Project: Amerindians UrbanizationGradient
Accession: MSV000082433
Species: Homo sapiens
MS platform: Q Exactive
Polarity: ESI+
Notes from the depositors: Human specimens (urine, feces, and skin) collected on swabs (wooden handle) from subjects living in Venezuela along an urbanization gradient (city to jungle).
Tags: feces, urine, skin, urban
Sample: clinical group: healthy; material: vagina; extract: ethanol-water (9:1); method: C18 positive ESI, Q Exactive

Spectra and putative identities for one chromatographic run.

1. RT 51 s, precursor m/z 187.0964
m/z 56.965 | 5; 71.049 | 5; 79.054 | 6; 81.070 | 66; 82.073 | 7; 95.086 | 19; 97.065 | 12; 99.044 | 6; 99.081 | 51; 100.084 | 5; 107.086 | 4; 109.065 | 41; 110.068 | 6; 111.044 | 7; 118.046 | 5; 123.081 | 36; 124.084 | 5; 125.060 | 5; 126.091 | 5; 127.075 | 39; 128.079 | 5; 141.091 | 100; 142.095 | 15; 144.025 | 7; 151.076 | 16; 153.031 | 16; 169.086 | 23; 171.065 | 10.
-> C9H15O4+; most likely C9H14O4 as [M+H]+. No structure assigned. Estimated probability 0.94.

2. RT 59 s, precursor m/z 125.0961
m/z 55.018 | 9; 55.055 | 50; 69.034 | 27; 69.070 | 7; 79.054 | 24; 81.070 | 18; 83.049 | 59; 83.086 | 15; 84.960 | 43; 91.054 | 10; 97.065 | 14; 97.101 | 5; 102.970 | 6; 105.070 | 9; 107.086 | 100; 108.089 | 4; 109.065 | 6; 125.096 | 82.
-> Assigned ions: 107.086 C8H11+, 83.049 C5H7O+, 55.055 C4H7+. Tentative composition C8H13O+. Possibly formed in the source. Estimated probability 0.89.

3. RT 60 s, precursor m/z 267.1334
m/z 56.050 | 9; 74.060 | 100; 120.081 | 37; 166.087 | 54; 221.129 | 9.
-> Marker ions: 120.081 phenylalanine immonium. Putatively H-Thr-Phe-OH (C13H18N2O4, [M+H]+): C(C)(O)C(N)C(=O)NC(Cc1ccccc1)C(=O)O. Compound class: Organic acids and derivatives / Carboxylic acids and derivatives.

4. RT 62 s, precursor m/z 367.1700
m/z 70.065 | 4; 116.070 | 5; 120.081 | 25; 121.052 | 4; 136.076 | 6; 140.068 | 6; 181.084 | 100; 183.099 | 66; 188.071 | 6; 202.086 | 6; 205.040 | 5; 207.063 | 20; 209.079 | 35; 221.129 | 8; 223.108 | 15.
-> Unassigned.

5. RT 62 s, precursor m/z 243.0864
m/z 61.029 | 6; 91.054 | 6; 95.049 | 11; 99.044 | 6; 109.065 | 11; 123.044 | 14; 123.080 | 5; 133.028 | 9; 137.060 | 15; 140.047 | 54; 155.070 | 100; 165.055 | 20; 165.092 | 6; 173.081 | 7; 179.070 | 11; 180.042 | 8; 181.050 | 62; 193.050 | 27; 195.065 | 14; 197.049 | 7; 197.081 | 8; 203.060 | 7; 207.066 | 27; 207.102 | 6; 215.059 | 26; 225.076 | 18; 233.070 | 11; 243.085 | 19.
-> Peaks explained: 181.050 C9H9O4+, 155.070 C8H11O3+. C11H15O6+; most likely C11H14O6 as [M+H]+. No structure assigned. Class: Organooxygen compounds. Estimated probability 0.97.
Ranked candidates for C11H14O6 [M+H]+: 0.48 2,3-dihydroxy-1-(4-hydroxy-3,5-dimethoxyphenyl)propan-1-one, COc1cc(C(=O)C(O)CO)cc(OC)c1O; 0.04 methyl 2-hydroxy-2-(4-hydroxy-3,5-dimethoxyphenyl)acetate, COC(=O)C(O)c1cc(OC)c(O)c(OC)c1; 0.48 not listed

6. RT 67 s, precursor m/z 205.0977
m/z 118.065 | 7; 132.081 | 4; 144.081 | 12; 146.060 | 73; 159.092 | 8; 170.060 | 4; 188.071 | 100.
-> Assigned ions: 188.071 C11H10NO2+, 170.060 C11H8NO+, 159.092 C10H11N2+, 146.060 C9H8NO+, 144.081 C10H10N+, 118.065 C8H8N+. Tryptophan, C11H12N2O2, [M+H]+, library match (level 2). SMILES NC(Cc1c[nH]c2ccccc12)C(=O)O The spectrum does not separate it from O=C(O)CNCc1c[nH]c2ccccc12.

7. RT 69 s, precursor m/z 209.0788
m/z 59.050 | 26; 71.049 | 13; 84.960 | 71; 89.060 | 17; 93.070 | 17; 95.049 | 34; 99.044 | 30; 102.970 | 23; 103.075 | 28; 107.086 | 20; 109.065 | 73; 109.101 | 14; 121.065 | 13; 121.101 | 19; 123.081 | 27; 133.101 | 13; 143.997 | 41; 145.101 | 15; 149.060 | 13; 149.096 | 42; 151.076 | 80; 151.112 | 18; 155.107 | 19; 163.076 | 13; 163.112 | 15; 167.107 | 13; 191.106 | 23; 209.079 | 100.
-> The ion is C9H14NaO4+. Another ion of the same compound would help confirm this. Estimated probability 0.97.

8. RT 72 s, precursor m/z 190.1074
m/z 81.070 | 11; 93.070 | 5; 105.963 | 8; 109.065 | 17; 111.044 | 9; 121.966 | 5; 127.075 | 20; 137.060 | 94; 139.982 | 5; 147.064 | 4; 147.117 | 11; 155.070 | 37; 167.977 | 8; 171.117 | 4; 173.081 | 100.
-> C8H16NO4+; most likely C8H12O4 as [M+NH4]+. No structure assigned. Estimated probability 0.95.
